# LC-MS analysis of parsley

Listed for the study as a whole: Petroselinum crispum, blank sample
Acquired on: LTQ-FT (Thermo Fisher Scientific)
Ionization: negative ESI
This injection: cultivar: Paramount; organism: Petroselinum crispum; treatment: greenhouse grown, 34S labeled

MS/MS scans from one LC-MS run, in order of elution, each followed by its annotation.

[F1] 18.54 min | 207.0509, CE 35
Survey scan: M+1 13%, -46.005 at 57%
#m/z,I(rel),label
112.9263,0.01,
116.9412,0.09,
130.9842,0.04,
133.0299,0.05,
135.0304,0.02,
161.0460,1.00,C6H9O5- loss of CH2O2
162.9889,0.03,
175.0419,0.07,
189.0328,0.03,
ID: Ion formula C7H11O7-; adduct and structure open. Estimated probability 1.00.

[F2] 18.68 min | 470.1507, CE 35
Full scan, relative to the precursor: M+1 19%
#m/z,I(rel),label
294.1340,0.02,
323.3925,0.01,
336.1098,0.01,
341.1464,1.00,C13H25O10-
379.9921,0.03,
408.0714,0.01,
451.9614,0.04,
ID: Formula only (level 4): ion C17H28NO14-; adduct uncertain.

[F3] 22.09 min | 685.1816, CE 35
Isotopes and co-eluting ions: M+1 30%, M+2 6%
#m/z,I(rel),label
217.1590,0.03,
259.0272,0.01,
303.1775,0.06,
321.0825,0.08,
345.1072,0.06,
363.0133,0.02,
405.3687,0.01,
437.0302,0.01,
521.0331,0.21,
539.0401,0.10,
581.1808,0.15,
622.8583,0.01,
625.1606,0.16,C30H22FN8O7- loss of C2H4O2
667.1679,1.00,C32H24FN8O8- loss of H2O
ID: Level 4: C32H26FN8O9-.

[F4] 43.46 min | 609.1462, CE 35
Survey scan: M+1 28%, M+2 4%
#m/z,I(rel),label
300.0772,0.18,
315.0672,1.00,C20H11O4-
357.0729,0.09,
387.1473,0.01,
477.0919,0.03,
487.2433,0.01,
489.2167,0.05,
594.2250,0.03,
ID: Ion formula C27H29O16-; adduct and structure open. Estimated probability 0.99.

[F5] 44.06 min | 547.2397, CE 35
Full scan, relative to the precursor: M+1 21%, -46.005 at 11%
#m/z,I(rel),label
293.1113,0.01,
311.0409,0.10,
487.2186,0.02,
500.6966,0.02,
503.2048,1.00,C31H29F2O4- loss of CH4N2
505.2944,0.01,
529.2650,0.01,
ID: Formula only (level 4): ion C32H33F2N2O4-; adduct uncertain.

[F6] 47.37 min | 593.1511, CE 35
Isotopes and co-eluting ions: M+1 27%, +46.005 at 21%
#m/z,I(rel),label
242.1956,0.01,
283.3103,0.02,
284.1019,0.07,
285.1673,0.06,
286.2446,0.03,
299.2375,0.37,
300.1860,0.38,
301.0730,1.00,C16H13O6-
315.2213,0.02,
325.1541,0.11,
341.1384,0.01,
342.0515,0.02,
343.1384,0.13,C16H23O8-
372.9448,0.01,
433.2092,0.04,
474.6684,0.03,
475.2813,0.08,
576.9804,0.01,
ID: Ion formula C27H29O15-; adduct and structure open. Estimated probability 0.91.

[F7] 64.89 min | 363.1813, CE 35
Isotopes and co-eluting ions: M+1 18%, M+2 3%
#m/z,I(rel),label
301.1802,1.00,C19H25O3- loss of CH2O3
319.1750,0.03,
345.1477,0.62,
ID: Ion formula C20H27O6-; adduct and structure open. Estimated probability 0.95.

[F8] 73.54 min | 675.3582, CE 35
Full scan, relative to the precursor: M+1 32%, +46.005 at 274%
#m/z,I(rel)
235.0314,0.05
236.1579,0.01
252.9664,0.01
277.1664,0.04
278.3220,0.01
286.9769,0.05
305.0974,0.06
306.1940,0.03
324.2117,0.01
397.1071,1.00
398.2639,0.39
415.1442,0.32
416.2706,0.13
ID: Unassigned.

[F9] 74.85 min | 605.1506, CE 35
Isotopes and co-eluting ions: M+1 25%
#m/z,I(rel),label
269.0511,1.00,C8H13O10-
311.1041,0.04,
443.2442,0.05,
455.1876,0.03,
473.1517,0.30,
545.2460,0.23,
558.1946,0.01,
563.1406,0.55,C26H27O14- loss of C2H2O
ID: Likely formula C28H30O15 ([M-H]-, ion C28H29O15-). Estimated probability 0.95.
Structure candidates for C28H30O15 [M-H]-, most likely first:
  6''-Acetylapiin, CC(=O)OCC1OC(Oc2cc(O)c3c(=O)cc(-c4ccc(O)cc4)oc3c2)C(OC2OCC(O)(CO)C2O)C(O)C1O: 8%
  CC(=O)OC1C(Oc2cc(O)c3c(=O)cc(-c4ccc(O)cc4)oc3c2)OC(COC2OCC(O)(CO)C2O)C(O)C1O: 5%
  something else: 87%
